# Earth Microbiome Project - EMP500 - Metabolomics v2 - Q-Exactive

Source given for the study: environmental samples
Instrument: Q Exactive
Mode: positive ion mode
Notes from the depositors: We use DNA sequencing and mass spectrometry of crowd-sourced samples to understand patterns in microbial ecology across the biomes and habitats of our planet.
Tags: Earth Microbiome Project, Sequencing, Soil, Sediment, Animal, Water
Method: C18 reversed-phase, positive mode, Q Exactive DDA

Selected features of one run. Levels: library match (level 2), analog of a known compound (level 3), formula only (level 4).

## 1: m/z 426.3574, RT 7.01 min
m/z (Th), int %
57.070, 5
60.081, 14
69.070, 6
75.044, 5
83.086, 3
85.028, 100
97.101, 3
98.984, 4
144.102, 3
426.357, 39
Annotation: The ion is C25H48NO4+. Class: Fatty Acyls.
Peak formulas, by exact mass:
57.070 = C4H9+
60.081 = C3H10N+
69.070 = C5H9+
75.044 = C3H7O2+
85.028 = C4H5O2+
426.357 = precursor

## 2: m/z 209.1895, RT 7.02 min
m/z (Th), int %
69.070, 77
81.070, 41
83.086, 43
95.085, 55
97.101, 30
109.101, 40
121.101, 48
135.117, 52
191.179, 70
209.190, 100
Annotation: The ion is C14H25O+. Class: Fatty Acyls.
Peak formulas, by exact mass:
69.070 = C5H9+
81.070 = C6H9+
83.086 = C6H11+
95.085 = C7H11+
97.101 = C7H13+
109.101 = C8H13+
121.101 = C9H13+ (loss of C5H12O)
135.117 = C10H15+ (loss of C4H10O)
191.179 = C14H23+ (loss of H2O)
209.190 = precursor

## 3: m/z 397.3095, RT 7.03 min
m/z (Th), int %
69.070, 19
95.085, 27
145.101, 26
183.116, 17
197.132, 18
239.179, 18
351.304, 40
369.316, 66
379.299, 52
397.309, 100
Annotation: The ion is C27H41O2+. Class: Steroids and steroid derivatives.
Peak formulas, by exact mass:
69.070 = C5H9+
95.085 = C7H11+
145.101 = C11H13+
183.116 = C14H15+
197.132 = C15H17+
239.179 = C18H23+
351.304 = C26H39+ (loss of CH2O2)
369.316 = C26H41O+ (loss of CO)
379.299 = C27H39O+ (loss of H2O)
397.309 = precursor

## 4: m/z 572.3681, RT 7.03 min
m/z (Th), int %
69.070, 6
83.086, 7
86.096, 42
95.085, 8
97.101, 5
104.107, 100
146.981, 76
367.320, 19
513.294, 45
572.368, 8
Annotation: Ion C28H56NNaO7P+, likely [M+Na]+ of C28H56NO7P; structure open. Class: Glycerophospholipids.
Peak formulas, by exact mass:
69.070 = C5H9+
83.086 = C6H11+
86.096 = C5H12N+
95.085 = C7H11+
97.101 = C7H13+
104.107 = C5H14NO+
146.981 = C2H5NaO4P+
367.320 = C23H43O3+
513.294 = C25H47NaO7P+ (loss of C3H9N)
572.368 = precursor

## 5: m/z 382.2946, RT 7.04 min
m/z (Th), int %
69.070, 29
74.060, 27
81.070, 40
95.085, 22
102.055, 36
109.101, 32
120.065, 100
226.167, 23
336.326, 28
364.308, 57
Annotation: The ion is C22H40NO4+. Class: Carboxylic acids and derivatives.
Peak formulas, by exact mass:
69.070 = C5H9+
74.060 = C3H8NO+
81.070 = C6H9+
95.085 = C7H11+
102.055 = C4H8NO2+
109.101 = C8H13+
120.065 = C4H10NO3+

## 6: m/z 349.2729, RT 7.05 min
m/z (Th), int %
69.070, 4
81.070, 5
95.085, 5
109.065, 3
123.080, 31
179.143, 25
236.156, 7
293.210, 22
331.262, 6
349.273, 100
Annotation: The ion is C22H37O3+.
Peak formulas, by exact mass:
69.070 = C5H9+
81.070 = C6H9+
95.085 = C7H11+
109.065 = C7H9O+
123.080 = C8H11O+
179.143 = C12H19O+
293.210 = C18H29O3+ (loss of C4H8)
331.262 = C22H35O2+ (loss of H2O)
349.273 = precursor

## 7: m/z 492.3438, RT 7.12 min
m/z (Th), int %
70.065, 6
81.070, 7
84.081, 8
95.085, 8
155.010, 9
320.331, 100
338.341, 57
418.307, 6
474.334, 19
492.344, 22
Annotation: Lipid LPE O-20:2 (C25H50NO6P, [M+H]+); chains and positions are not fixed.
Peak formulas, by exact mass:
70.065 = C4H8N+
81.070 = C6H9+
84.081 = C5H10N+
95.085 = C7H11+
155.010 = C3H8O5P+
320.331 = C22H42N+
338.341 = C22H44NO+
418.307 = C22H45NO4P+ (loss of C3H6O2)
474.334 = C25H49NO5P+ (loss of H2O)
492.344 = precursor

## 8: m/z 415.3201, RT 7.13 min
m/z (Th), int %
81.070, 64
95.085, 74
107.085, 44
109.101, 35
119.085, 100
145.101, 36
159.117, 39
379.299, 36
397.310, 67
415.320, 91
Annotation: Level 3: related to the [M+H-H2O]+ ion of cholestan-6-oxo-3,5-diol (LMST01010126), CC(C)CCCC(C)C1CCC2C3CC(=O)C4(O)CC(O)CCC4(C)C3CCC12C, with +O -H2 (+13.9793 Da). Ion formula C27H43O3+. The link is tentative.
Peak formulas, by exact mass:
81.070 = C6H9+
95.085 = C7H11+
107.085 = C8H11+
109.101 = C8H13+
119.085 = C9H11+
145.101 = C11H13+
159.117 = C12H15+
379.299 = C27H39O+ (loss of 2 H2O)
397.310 = C27H41O2+ (loss of H2O)
415.320 = precursor

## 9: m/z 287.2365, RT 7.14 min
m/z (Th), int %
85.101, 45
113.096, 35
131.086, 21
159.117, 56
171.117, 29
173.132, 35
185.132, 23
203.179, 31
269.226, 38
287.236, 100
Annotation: The ion is C20H31O+.
Peak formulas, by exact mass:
85.101 = C6H13+
113.096 = C7H13O+
131.086 = C10H11+
159.117 = C12H15+
171.117 = C13H15+
173.132 = C13H17+
185.132 = C14H17+
203.179 = C15H23+ (loss of C5H8O)
269.226 = C20H29+ (loss of H2O)
287.236 = precursor

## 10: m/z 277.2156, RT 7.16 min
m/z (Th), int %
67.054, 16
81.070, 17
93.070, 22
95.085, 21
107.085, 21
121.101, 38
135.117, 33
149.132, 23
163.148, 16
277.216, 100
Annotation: The ion is C18H29O2+.
Peak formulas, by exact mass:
67.054 = C5H7+
81.070 = C6H9+
93.070 = C7H9+
95.085 = C7H11+
107.085 = C8H11+
121.101 = C9H13+
135.117 = C10H15+
149.132 = C11H17+
163.148 = C12H19+
277.216 = precursor

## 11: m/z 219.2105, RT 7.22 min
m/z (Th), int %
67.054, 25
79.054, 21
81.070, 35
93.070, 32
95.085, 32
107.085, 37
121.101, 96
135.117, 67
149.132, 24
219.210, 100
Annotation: The ion is C16H27+.
Peak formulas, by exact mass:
67.054 = C5H7+
79.054 = C6H7+
81.070 = C6H9+
93.070 = C7H9+
95.085 = C7H11+
107.085 = C8H11+
121.101 = C9H13+ (loss of C7H14)
135.117 = C10H15+ (loss of C6H12)
149.132 = C11H17+ (loss of C5H10)
219.210 = precursor

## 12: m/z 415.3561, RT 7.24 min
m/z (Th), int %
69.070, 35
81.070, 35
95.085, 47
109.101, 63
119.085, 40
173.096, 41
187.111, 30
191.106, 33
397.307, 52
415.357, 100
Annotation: The ion is C28H47O2+.
Peak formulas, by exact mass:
69.070 = C5H9+
81.070 = C6H9+
95.085 = C7H11+
109.101 = C8H13+
119.085 = C9H11+
173.096 = C12H13O+
187.111 = C13H15O+
191.106 = C12H15O2+
415.357 = precursor
Candidates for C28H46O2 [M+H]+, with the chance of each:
0.22 CC(C)C(C)CCC(C)C1CCC2C3C(C=O)=C4CC(O)CCC4(C)C3CCC12C
0.08 7-Ketocampesterol, CC(C)C(C)CCC(C)C1CCC2C3C(=O)C=C4CC(O)CCC4(C)C3CCC12C
0.07 C=C1C(=CC=C2CCCC3(C)C2CCC3C(C)CCC(C)C(C)C)CC(O)CC1O
0.63 other

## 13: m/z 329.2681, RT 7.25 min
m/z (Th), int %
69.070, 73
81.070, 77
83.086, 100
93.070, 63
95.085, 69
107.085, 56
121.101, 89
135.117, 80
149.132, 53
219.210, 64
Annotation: Lipid MG 16:1 (C19H36O4, [M+H]+); chains and positions are not fixed.
Peak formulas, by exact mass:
69.070 = C5H9+
81.070 = C6H9+
83.086 = C6H11+
93.070 = C7H9+
95.085 = C7H11+
107.085 = C8H11+
121.101 = C9H13+
135.117 = C10H15+
149.132 = C11H17+
219.210 = C16H27+

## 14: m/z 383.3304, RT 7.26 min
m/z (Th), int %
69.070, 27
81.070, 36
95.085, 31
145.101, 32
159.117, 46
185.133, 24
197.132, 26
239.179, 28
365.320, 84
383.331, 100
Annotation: The ion is C27H43O+. Class: Steroids and steroid derivatives.
Peak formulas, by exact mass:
69.070 = C5H9+
81.070 = C6H9+
95.085 = C7H11+
145.101 = C11H13+
159.117 = C12H15+
185.133 = C14H17+
197.132 = C15H17+
239.179 = C18H23+
365.320 = C27H41+ (loss of H2O)
383.331 = precursor

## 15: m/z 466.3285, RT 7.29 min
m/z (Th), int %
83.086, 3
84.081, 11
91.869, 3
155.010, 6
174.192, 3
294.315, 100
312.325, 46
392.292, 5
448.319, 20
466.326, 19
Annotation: Ion C23H49NO6P+, likely [M+H]+ of C23H48NO6P; structure open. Class: Glycerophospholipids.
Peak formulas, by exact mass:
84.081 = C5H10N+
155.010 = C3H8O5P+
294.315 = C20H40N+
312.325 = C20H42NO+
392.292 = C20H43NO4P+ (loss of C3H6O2)
448.319 = C23H47NO5P+ (loss of H2O)
466.326 = precursor

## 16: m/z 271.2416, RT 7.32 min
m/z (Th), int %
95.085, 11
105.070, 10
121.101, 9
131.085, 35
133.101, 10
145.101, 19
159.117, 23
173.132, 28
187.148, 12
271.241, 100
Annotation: The ion is C20H31+.
Peak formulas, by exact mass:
95.085 = C7H11+
105.070 = C8H9+
121.101 = C9H13+
131.085 = C10H11+
133.101 = C10H13+
145.101 = C11H13+
159.117 = C12H15+
173.132 = C13H17+ (loss of C7H14)
187.148 = C14H19+ (loss of C6H12)
271.241 = precursor

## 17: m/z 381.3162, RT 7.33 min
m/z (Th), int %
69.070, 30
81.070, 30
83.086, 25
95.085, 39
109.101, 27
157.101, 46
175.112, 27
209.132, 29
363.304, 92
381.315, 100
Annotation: The ion is C27H41O+. Class: Steroids and steroid derivatives.
Peak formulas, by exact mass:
69.070 = C5H9+
81.070 = C6H9+
83.086 = C6H11+
95.085 = C7H11+
109.101 = C8H13+
157.101 = C12H13+
175.112 = C12H15O+
209.132 = C16H17+
363.304 = C27H39+ (loss of H2O)
381.315 = precursor
Candidates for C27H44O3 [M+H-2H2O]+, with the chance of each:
0.06 1alpha,25-Dihydroxy-previtamin D3, CC1=C(C=CC2=CCCC3(C)C2CCC3C(C)CCCC(C)(C)O)CC(O)CC1O
0.05 CC(CCCC(C)(C)O)C1CCC2C3=CC=C4CC(O)CC(O)C4(C)C3CCC21C
0.89 other

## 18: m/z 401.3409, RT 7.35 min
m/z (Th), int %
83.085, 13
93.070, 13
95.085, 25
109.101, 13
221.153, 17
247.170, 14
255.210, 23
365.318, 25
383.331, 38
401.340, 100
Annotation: The ion is C27H45O2+. Class: Steroids and steroid derivatives.
Peak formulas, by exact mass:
83.085 = C6H11+
93.070 = C7H9+
95.085 = C7H11+
109.101 = C8H13+
221.153 = C14H21O2+
247.170 = C16H23O2+
255.210 = C19H27+
383.331 = C27H43O+ (loss of H2O)
401.340 = precursor
Candidates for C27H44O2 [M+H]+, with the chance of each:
0.06 cholesta-5,7-dien-3beta,25-diol, CC(CCCC(C)(C)O)C1CCC2C3=CC=C4CC(O)CCC4(C)C3CCC21C
0.05 Colestolone, CC(C)CCCC(C)C1CC(=O)C2=C3CCC4CC(O)CCC4(C)C3CCC21C
0.89 other

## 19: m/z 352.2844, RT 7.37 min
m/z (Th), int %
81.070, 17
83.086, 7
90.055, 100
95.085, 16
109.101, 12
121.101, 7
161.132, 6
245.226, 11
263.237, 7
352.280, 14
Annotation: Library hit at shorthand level: FA 18:2 amide of alanine | C21H37NO3 | [M+H]+. Compound class: N-acyl amide.
Peak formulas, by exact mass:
81.070 = C6H9+
83.086 = C6H11+
90.055 = C3H8NO2+
95.085 = C7H11+
109.101 = C8H13+
121.101 = C9H13+
161.132 = C12H17+
245.226 = C18H29+
263.237 = C18H31O+ (loss of C3H7NO2)

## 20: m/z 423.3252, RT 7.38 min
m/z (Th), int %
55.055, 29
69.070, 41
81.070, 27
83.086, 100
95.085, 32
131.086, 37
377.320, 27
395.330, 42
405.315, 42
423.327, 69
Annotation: Ion C29H43O2+, likely [M+H-2H2O]+ of C29H46O4; structure open. Class: Steroids and steroid derivatives.
Peak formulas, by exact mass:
55.055 = C4H7+
69.070 = C5H9+
81.070 = C6H9+
83.086 = C6H11+
95.085 = C7H11+
131.086 = C10H11+
377.320 = C28H41+ (loss of CH2O2)
395.330 = C28H43O+ (loss of CO)
405.315 = C29H41O+ (loss of H2O)
423.327 = precursor

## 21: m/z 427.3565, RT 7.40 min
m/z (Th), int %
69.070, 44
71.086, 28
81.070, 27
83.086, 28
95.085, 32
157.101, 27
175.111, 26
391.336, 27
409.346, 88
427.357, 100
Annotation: The ion is C29H47O2+.
Peak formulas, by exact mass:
69.070 = C5H9+
71.086 = C5H11+
81.070 = C6H9+
83.086 = C6H11+
95.085 = C7H11+
157.101 = C12H13+
175.111 = C12H15O+
391.336 = C29H43+ (loss of 2 H2O)
409.346 = C29H45O+ (loss of H2O)
427.357 = precursor

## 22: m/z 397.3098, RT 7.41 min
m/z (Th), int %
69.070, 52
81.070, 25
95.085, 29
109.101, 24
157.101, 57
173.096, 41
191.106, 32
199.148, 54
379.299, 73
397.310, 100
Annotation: The ion is C27H41O2+.
Peak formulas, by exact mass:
69.070 = C5H9+
81.070 = C6H9+
95.085 = C7H11+
109.101 = C8H13+
157.101 = C12H13+
173.096 = C12H13O+
191.106 = C12H15O2+
199.148 = C15H19+
379.299 = C27H39O+ (loss of H2O)
397.310 = precursor

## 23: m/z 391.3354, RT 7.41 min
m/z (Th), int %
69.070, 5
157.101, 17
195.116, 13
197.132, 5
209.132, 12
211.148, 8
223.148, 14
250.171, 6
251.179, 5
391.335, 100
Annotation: Tentative composition C29H43+.
Peak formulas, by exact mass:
69.070 = C5H9+
157.101 = C12H13+
195.116 = C15H15+
197.132 = C15H17+
209.132 = C16H17+
211.148 = C16H19+
223.148 = C17H19+
250.171 = C19H22+•
251.179 = C19H23+
391.335 = precursor

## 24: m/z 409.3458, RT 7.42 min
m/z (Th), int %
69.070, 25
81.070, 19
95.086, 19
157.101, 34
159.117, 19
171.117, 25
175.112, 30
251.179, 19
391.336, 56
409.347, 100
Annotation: The ion is C29H45O+. Class: Steroids and steroid derivatives.
Peak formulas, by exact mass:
69.070 = C5H9+
81.070 = C6H9+
95.086 = C7H11+
157.101 = C12H13+
159.117 = C12H15+
171.117 = C13H15+
175.112 = C12H15O+
251.179 = C19H23+
391.336 = C29H43+ (loss of H2O)
409.347 = precursor

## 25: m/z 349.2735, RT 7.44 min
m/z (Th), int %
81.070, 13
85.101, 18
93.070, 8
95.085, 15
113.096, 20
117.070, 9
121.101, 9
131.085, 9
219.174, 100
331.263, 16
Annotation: Tentative composition C22H37O3+.
Peak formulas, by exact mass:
81.070 = C6H9+
85.101 = C6H13+
93.070 = C7H9+
95.085 = C7H11+
113.096 = C7H13O+
117.070 = C9H9+
121.101 = C9H13+
131.085 = C10H11+
219.174 = C15H23O+
331.263 = C22H35O2+ (loss of H2O)

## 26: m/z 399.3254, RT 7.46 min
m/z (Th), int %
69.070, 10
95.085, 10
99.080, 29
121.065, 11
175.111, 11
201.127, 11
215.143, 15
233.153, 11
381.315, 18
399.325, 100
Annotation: The ion is C27H43O2+. Class: Steroids and steroid derivatives.
Peak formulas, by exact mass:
69.070 = C5H9+
95.085 = C7H11+
99.080 = C6H11O+
121.065 = C8H9O+
175.111 = C12H15O+
201.127 = C14H17O+
215.143 = C15H19O+
233.153 = C15H21O2+
381.315 = C27H41O+ (loss of H2O)
399.325 = precursor

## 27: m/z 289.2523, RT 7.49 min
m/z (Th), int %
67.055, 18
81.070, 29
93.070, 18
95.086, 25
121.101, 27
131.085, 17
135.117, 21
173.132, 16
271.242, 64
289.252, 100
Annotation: The ion is C20H33O+. Class: Fatty Acyls.
Peak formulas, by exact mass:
67.055 = C5H7+
81.070 = C6H9+
93.070 = C7H9+
95.086 = C7H11+
121.101 = C9H13+
131.085 = C10H11+
135.117 = C10H15+
173.132 = C13H17+
271.242 = C20H31+ (loss of H2O)
289.252 = precursor

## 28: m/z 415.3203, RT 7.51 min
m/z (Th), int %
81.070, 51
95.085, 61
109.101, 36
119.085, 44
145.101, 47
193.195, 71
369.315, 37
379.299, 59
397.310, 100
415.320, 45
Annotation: The ion is C27H43O3+. Class: Steroids and steroid derivatives.
Peak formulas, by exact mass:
81.070 = C6H9+
95.085 = C7H11+
109.101 = C8H13+
119.085 = C9H11+
145.101 = C11H13+
193.195 = C14H25+
369.315 = C26H41O+ (loss of CH2O2)
379.299 = C27H39O+ (loss of 2 H2O)
397.310 = C27H41O2+ (loss of H2O)
415.320 = precursor

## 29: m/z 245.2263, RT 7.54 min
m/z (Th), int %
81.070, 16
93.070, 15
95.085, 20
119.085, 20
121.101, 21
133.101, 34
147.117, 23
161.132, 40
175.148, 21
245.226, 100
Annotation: The ion is C18H29+.
Peak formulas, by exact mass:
81.070 = C6H9+
93.070 = C7H9+
95.085 = C7H11+
119.085 = C9H11+
121.101 = C9H13+
133.101 = C10H13+
147.117 = C11H15+ (loss of C7H14)
161.132 = C12H17+ (loss of C6H12)
175.148 = C13H19+ (loss of C5H10)
245.226 = precursor

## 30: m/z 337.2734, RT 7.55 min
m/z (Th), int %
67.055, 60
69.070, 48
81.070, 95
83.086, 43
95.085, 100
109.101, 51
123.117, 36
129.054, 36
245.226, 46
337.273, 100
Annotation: The ion is C21H37O3+.
Peak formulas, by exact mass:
67.055 = C5H7+
69.070 = C5H9+
81.070 = C6H9+
83.086 = C6H11+
95.085 = C7H11+
109.101 = C8H13+
123.117 = C9H15+
129.054 = C6H9O3+
245.226 = C18H29+ (loss of C3H8O3)
337.273 = precursor

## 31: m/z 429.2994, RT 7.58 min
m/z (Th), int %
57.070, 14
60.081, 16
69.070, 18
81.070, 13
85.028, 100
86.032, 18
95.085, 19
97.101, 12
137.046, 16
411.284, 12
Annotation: The ion is C27H41O4+.
Peak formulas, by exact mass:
57.070 = C4H9+
69.070 = C5H9+
81.070 = C6H9+
85.028 = C4H5O2+
95.085 = C7H11+
97.101 = C7H13+
Candidates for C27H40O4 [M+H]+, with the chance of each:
0.12 CC(=O)OC1CC2C3(C)CCCC(C)(C)C3CCC2(C)C2CC=C(C=O)C(C=O)C12C
0.88 other

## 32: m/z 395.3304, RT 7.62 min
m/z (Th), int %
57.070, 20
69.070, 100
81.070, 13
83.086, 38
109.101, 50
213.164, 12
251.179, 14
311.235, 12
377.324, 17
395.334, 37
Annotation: The ion is C28H43O+. Class: Steroids and steroid derivatives.
Peak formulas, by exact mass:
57.070 = C4H9+
69.070 = C5H9+
81.070 = C6H9+
83.086 = C6H11+
109.101 = C8H13+
213.164 = C16H21+
251.179 = C19H23+
395.334 = precursor

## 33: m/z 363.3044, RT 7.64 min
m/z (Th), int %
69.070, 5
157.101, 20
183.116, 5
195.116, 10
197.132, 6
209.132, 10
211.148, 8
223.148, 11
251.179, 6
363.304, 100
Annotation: The ion is C27H39+.
Peak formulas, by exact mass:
69.070 = C5H9+
157.101 = C12H13+
183.116 = C14H15+
195.116 = C15H15+
197.132 = C15H17+
209.132 = C16H17+
211.148 = C16H19+
223.148 = C17H19+
251.179 = C19H23+
363.304 = precursor

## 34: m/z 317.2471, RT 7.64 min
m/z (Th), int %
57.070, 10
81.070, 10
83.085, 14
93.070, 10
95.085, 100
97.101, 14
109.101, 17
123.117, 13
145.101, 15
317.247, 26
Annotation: The ion is C21H33O2+.
Peak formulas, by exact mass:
57.070 = C4H9+
81.070 = C6H9+
83.085 = C6H11+
93.070 = C7H9+
95.085 = C7H11+
97.101 = C7H13+
109.101 = C8H13+
123.117 = C9H15+
145.101 = C11H13+
317.247 = precursor

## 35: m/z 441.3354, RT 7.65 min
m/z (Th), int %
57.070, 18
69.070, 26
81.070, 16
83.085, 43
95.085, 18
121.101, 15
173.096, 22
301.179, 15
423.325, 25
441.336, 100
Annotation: The ion is C29H45O3+. Class: Steroids and steroid derivatives.
Peak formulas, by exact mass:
57.070 = C4H9+
69.070 = C5H9+
81.070 = C6H9+
83.085 = C6H11+
95.085 = C7H11+
121.101 = C9H13+
173.096 = C12H13O+
301.179 = C19H25O3+
423.325 = C29H43O2+ (loss of H2O)
441.336 = precursor

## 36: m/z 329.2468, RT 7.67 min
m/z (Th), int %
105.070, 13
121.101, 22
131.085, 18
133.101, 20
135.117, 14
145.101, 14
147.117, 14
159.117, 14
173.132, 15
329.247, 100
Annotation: The ion is C22H33O2+. Class: Fatty Acyls.
Peak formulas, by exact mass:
105.070 = C8H9+
121.101 = C9H13+
131.085 = C10H11+
133.101 = C10H13+
135.117 = C10H15+
145.101 = C11H13+
147.117 = C11H15+
159.117 = C12H15+
173.132 = C13H17+
329.247 = precursor

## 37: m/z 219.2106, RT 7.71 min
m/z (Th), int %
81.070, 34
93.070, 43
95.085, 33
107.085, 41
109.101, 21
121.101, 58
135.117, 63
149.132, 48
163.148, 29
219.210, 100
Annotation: The ion is C16H27+.
Peak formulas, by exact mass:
81.070 = C6H9+
93.070 = C7H9+
95.085 = C7H11+
107.085 = C8H11+
109.101 = C8H13+
121.101 = C9H13+ (loss of C7H14)
135.117 = C10H15+ (loss of C6H12)
149.132 = C11H17+ (loss of C5H10)
163.148 = C12H19+ (loss of C4H8)
219.210 = precursor

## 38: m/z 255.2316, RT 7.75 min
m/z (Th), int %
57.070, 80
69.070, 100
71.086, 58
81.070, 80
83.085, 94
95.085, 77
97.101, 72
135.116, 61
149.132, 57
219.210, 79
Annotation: The ion is C16H31O2+. Class: Fatty Acyls.
Peak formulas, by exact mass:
57.070 = C4H9+
69.070 = C5H9+
71.086 = C5H11+
81.070 = C6H9+
83.085 = C6H11+
95.085 = C7H11+
97.101 = C7H13+
135.116 = C10H15+
219.210 = C16H27+ (loss of 2 H2O)
